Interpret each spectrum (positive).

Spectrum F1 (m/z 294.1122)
MZ 103.0546 | rel 0.271 | annotation C8H7+
MZ 104.0498 | rel 0.022 | annotation C7H6N+
MZ 115.0556 | rel 0.021
MZ 157.0493 | rel 0.184
MZ 161.0963 | rel 0.028
MZ 203.0894 | rel 0.051
MZ 206.0932 | rel 0.077
MZ 234.0919 | rel 0.186 | annotation C16H12NO+ (*Cc1nc(-c2ccccc2)c(-c2ccccc2)o1)
MZ 259.1349 | rel 0.034
MZ 259.1643 | rel 0.031
MZ 276.1014 | rel 0.487 | annotation C18H14NO2+ loss of H2O
MZ 277.1287 | rel 0.079
MZ 277.1779 | rel 0.023
MZ 294.1132 | rel 1.000 | annotation precursor
Interpretation: Best structure, with high confidence: oxaprozin, O=C(O)CCc1nc(-c2ccccc2)c(-c2ccccc2)o1 (C18H15NO3, [M+H]+). Class: Azoles. Confidence 0.98. Elutes at 0.5 min.
Ranked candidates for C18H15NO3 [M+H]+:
- oxaprozin, O=C(O)CCc1nc(-c2ccccc2)c(-c2ccccc2)o1, p=98%
- not listed, p=2%

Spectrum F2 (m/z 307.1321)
MZ 59.0617 | rel 0.067
MZ 115.0532 | rel 0.056 | annotation C9H7+
MZ 145.0650 | rel 0.132 | annotation C10H9O+
MZ 147.0439 | rel 0.163 | annotation C9H7O2+
MZ 156.0915 | rel 0.055
MZ 161.0981 | rel 0.093
MZ 167.0843 | rel 0.123
MZ 187.0722 | rel 0.076
MZ 205.0963 | rel 0.104
MZ 228.0954 | rel 0.053
MZ 247.1114 | rel 0.156 | annotation C18H15O+ loss of C2H4O2
MZ 265.1233 | rel 0.406 | annotation C18H17O2+ loss of C2H2O
MZ 289.1278 | rel 0.060
MZ 307.1330 | rel 1.000 | annotation precursor
Interpretation: The ion is C20H19O3+. Confidence 0.96. Elutes at 0.5 min.

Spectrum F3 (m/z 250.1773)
MZ 91.0555 | rel 0.027
MZ 95.0896 | rel 0.096
MZ 101.0612 | rel 0.028
MZ 141.0720 | rel 0.056
MZ 173.1008 | rel 0.092
MZ 173.1337 | rel 0.031
MZ 175.1120 | rel 0.155
MZ 190.0727 | rel 0.019
MZ 204.1718 | rel 0.080 | annotation C12H23NNa+ loss of CH2O2
MZ 215.1198 | rel 0.082
MZ 233.1519 | rel 0.411 | annotation C13H22NaO2+ loss of NH3
MZ 250.1765 | rel 1.000 | annotation precursor
Interpretation: Ion C13H25NNaO2+, likely [M+Na]+ of C13H25NO2; structure open. Class: Fatty Acyls. This ion alone may not settle the call. Confidence 0.90. Elutes at 0.6 min.

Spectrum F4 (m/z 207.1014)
MZ 91.0582 | rel 0.043
MZ 103.0551 | rel 0.023
MZ 105.0717 | rel 0.261
MZ 107.0847 | rel 0.162 | annotation C8H11+
MZ 133.0655 | rel 1.000 | annotation C9H9O+ loss of C3H6O2
MZ 151.0798 | rel 0.083
MZ 207.1014 | rel 0.803 | annotation precursor
Interpretation: The ion is C12H15O3+. Confidence 1.00. Elutes at 1.3 min.

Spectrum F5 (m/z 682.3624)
MZ 337.0277 | rel 0.009
MZ 393.0837 | rel 0.009
MZ 525.1761 | rel 0.028 | annotation C27H22FN8O3+
MZ 581.2451 | rel 0.146 | annotation C31H30FN8O3+
MZ 637.3014 | rel 0.253 | annotation C35H38FN8O3+ loss of C2H7N
MZ 647.2186 | rel 0.008
MZ 680.1957 | rel 0.010
MZ 682.3625 | rel 1.000 | annotation precursor
Interpretation: Level 4: C37H44FN9O3 | [M+H]+. Elutes at 2.7 min.

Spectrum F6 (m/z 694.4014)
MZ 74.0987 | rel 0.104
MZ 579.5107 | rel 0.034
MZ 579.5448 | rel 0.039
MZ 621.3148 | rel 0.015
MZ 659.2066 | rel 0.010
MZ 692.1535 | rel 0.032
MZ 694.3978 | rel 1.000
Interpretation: Not annotated. Elutes at 4.8 min.

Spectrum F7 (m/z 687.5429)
MZ 125.0000 | rel 0.011
MZ 184.0731 | rel 0.551 | annotation C5H15NO4P+
MZ 297.1605 | rel 0.012
MZ 416.0381 | rel 0.012
MZ 416.0502 | rel 0.012
MZ 430.1004 | rel 0.014
MZ 432.0945 | rel 0.012
MZ 557.1946 | rel 0.011
MZ 557.3278 | rel 0.011
MZ 627.3077 | rel 0.072
MZ 645.3307 | rel 0.086
MZ 669.5397 | rel 0.023
MZ 687.5421 | rel 1.000 | annotation precursor
Interpretation: SM 33:2;O2, C38H75N2O6P, [M+H]+; sphingomyelin by its class-specific fragments. Elutes at 5.0 min.

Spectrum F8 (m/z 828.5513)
MZ 184.0724 | rel 0.301 | annotation C5H15NO4P+
MZ 185.0735 | rel 0.014
MZ 388.1916 | rel 0.016
MZ 683.4482 | rel 0.038
MZ 793.1394 | rel 0.018
MZ 810.5966 | rel 0.506
MZ 810.6356 | rel 0.020
MZ 822.4867 | rel 0.024
MZ 828.5494 | rel 1.000 | annotation precursor
Interpretation: Fragments are those of a phosphatidylcholine. Mass fits PC 40:9, C48H78NO8P, as [M+H]+. Elutes at 5.4 min.

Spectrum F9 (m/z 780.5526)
MZ 184.0725 | rel 0.215 | annotation C5H15NO4P+
MZ 343.0151 | rel 0.039
MZ 355.0683 | rel 0.042
MZ 356.0694 | rel 0.048
MZ 357.0663 | rel 0.101
MZ 358.0676 | rel 0.055 | annotation C14H17NO8P+
MZ 372.1018 | rel 0.039
MZ 373.0990 | rel 0.100
MZ 374.0999 | rel 0.044
MZ 431.0862 | rel 0.050
MZ 447.1170 | rel 0.058
MZ 507.1039 | rel 0.041
MZ 745.1896 | rel 0.083
MZ 780.5504 | rel 1.000 | annotation precursor
Interpretation: Fragments are those of a phosphatidylcholine. Mass fits PC 36:5, C44H78NO8P, as [M+H]+. Elutes at 5.5 min.

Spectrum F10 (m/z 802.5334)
MZ 184.0730 | rel 0.125 | annotation C5H15NO4P+
MZ 185.0736 | rel 0.021
MZ 518.2589 | rel 0.087
MZ 518.2990 | rel 0.052 | annotation C26H47O8P+•
MZ 619.4601 | rel 0.019
MZ 619.4829 | rel 0.038 | annotation C38H68O4P+
MZ 743.4355 | rel 0.084
MZ 743.4750 | rel 0.104
MZ 784.5776 | rel 0.021
MZ 799.9349 | rel 0.022
MZ 802.5240 | rel 1.000
Interpretation: phosphatidylcholine; PC 38:8; C46H76NO8P; [M+H]+. Elutes at 5.5 min.

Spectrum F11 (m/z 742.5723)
MZ 184.0737 | rel 0.255 | annotation C5H15NO4P+
MZ 480.3453 | rel 0.005
MZ 502.3266 | rel 0.009
MZ 601.5171 | rel 0.145 | annotation C39H69O4+
MZ 742.5719 | rel 1.000 | annotation precursor
Interpretation: Lipid PC O-34:3 (C42H80NO7P, [M+H]+); chains and positions are not fixed. Confidence 0.99. Elutes at 6.6 min.

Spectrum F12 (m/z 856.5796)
MZ 146.9807 | rel 0.023 | annotation C2H5NaO4P+
MZ 184.0723 | rel 0.047
MZ 185.0881 | rel 0.016
MZ 649.4073 | rel 0.030
MZ 651.5400 | rel 0.030
MZ 673.5179 | rel 0.196
MZ 797.5078 | rel 0.273 | annotation C45H75NaO8P+ loss of C3H9N
MZ 798.5740 | rel 0.033
MZ 798.6039 | rel 0.082
MZ 856.5858 | rel 1.000 | annotation precursor
Interpretation: Ion C48H84NNaO8P+, likely [M+Na]+ of C48H84NO8P; structure open. Confidence 0.90. Elutes at 6.8 min.

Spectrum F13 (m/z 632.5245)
MZ 157.1040 | rel 0.024
MZ 163.1490 | rel 0.027
MZ 243.2101 | rel 0.082 | annotation C18H27+
MZ 261.2262 | rel 0.064
MZ 263.2314 | rel 0.023
MZ 311.2467 | rel 0.058
MZ 335.2525 | rel 0.114
MZ 337.2755 | rel 0.387
MZ 339.2978 | rel 0.035
MZ 465.3549 | rel 0.040 | annotation C28H49O5+
MZ 597.4119 | rel 0.023
MZ 597.4866 | rel 1.000 | annotation C39H65O4+ loss of H2O + NH3
MZ 615.5004 | rel 0.675 | annotation C39H67O5+ loss of NH3
MZ 632.5239 | rel 0.770 | annotation precursor
Interpretation: The ion is C39H70NO5+. Confidence 1.00. Elutes at 7.1 min.

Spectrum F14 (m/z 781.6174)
MZ 184.0721 | rel 0.007
MZ 598.5514 | rel 0.123 | annotation C38H73NNaO2+
MZ 722.5450 | rel 0.273 | annotation C40H78NNaO6P+ loss of C3H9N
MZ 779.0862 | rel 0.007
MZ 781.6183 | rel 1.000 | annotation precursor
Interpretation: Ion C43H87N2NaO6P+, likely [M+Na]+ of C43H87N2O6P; structure open. Confidence 0.90. Elutes at 7.2 min.

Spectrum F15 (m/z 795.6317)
MZ 184.0668 | rel 0.016
MZ 184.0756 | rel 0.006 | annotation C12H10NO+
MZ 572.5622 | rel 0.013
MZ 612.5640 | rel 0.119
MZ 612.6053 | rel 0.008
MZ 736.5343 | rel 0.034
MZ 736.5620 | rel 0.126 | annotation C41H80NNaO6P+ loss of C3H9N
MZ 795.6315 | rel 1.000 | annotation precursor
Interpretation: Ion C44H89N2NaO6P+, likely [M+Na]+ of C44H89N2O6P; structure open. Confidence 0.93. Elutes at 7.5 min.

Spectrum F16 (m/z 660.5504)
MZ 199.1520 | rel 0.034
MZ 269.2318 | rel 0.100
MZ 313.2667 | rel 0.086
MZ 339.2906 | rel 1.000 | annotation C21H39O3+
MZ 361.2724 | rel 0.104 | annotation C23H37O3+
MZ 361.2887 | rel 0.116 | annotation C27H37+
MZ 625.4901 | rel 0.030
MZ 625.5231 | rel 0.435
MZ 625.5447 | rel 0.061
MZ 643.5259 | rel 0.278 | annotation C41H71O5+ loss of NH3
MZ 643.5428 | rel 0.123
MZ 660.5541 | rel 0.815 | annotation precursor
Interpretation: The ion is C41H74NO5+. Class: Glycerolipids. Confidence 1.00. Elutes at 7.7 min.

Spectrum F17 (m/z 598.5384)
MZ 167.1467 | rel 0.021
MZ 299.2621 | rel 0.196 | annotation C21H33N+•
MZ 313.2728 | rel 0.084 | annotation C19H37O3+
MZ 313.2907 | rel 0.022
MZ 325.2737 | rel 0.126 | annotation C20H37O3+
MZ 327.2904 | rel 0.037
MZ 339.2880 | rel 0.219 | annotation C21H39O3+
MZ 353.3022 | rel 0.023
MZ 563.5023 | rel 1.000 | annotation C36H67O4+ loss of H2O + NH3
MZ 581.5060 | rel 0.040
MZ 598.5380 | rel 0.201 | annotation precursor
Interpretation: Ion C36H72NO5+, likely [M+NH4]+ of C36H68O5; structure open. Class: Glycerolipids. Confidence 1.00. Elutes at 7.8 min.

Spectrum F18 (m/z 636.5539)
MZ 337.2740 | rel 0.123 | annotation C21H37O3+
MZ 339.2893 | rel 0.154 | annotation C21H39O3+
MZ 601.5176 | rel 1.000 | annotation C39H69O4+ loss of H2O + NH3
MZ 619.5272 | rel 0.080 | annotation C39H71O5+ loss of NH3
MZ 636.5535 | rel 0.226 | annotation precursor
Interpretation: Ion C39H74NO5+, likely [M+NH4]+ of C39H70O5; structure open. Confidence 0.99. Elutes at 7.8 min.

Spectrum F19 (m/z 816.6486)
MZ 124.9991 | rel 0.050 | annotation C2H6O4P+
MZ 184.0728 | rel 0.643 | annotation C5H15NO4P+
MZ 185.0741 | rel 0.135
MZ 186.0779 | rel 0.082
MZ 816.6516 | rel 1.000 | annotation precursor
Interpretation: [M+H]+ of PC 38:1, C46H90NO8P (rule-based lipid annotation). Elutes at 7.9 min.

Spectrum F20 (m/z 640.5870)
MZ 339.2912 | rel 0.251
MZ 341.3051 | rel 0.220 | annotation C21H41O3+
MZ 605.0616 | rel 0.020
MZ 605.5493 | rel 1.000 | annotation C39H73O4+ loss of H2O + NH3
MZ 623.5565 | rel 0.036
MZ 640.5803 | rel 0.193 | annotation precursor
Interpretation: The ion is C39H78NO5+. Class: Glycerolipids. Confidence 1.00. Elutes at 8.5 min.

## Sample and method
Sample metadata: run type: pooled QC
Title: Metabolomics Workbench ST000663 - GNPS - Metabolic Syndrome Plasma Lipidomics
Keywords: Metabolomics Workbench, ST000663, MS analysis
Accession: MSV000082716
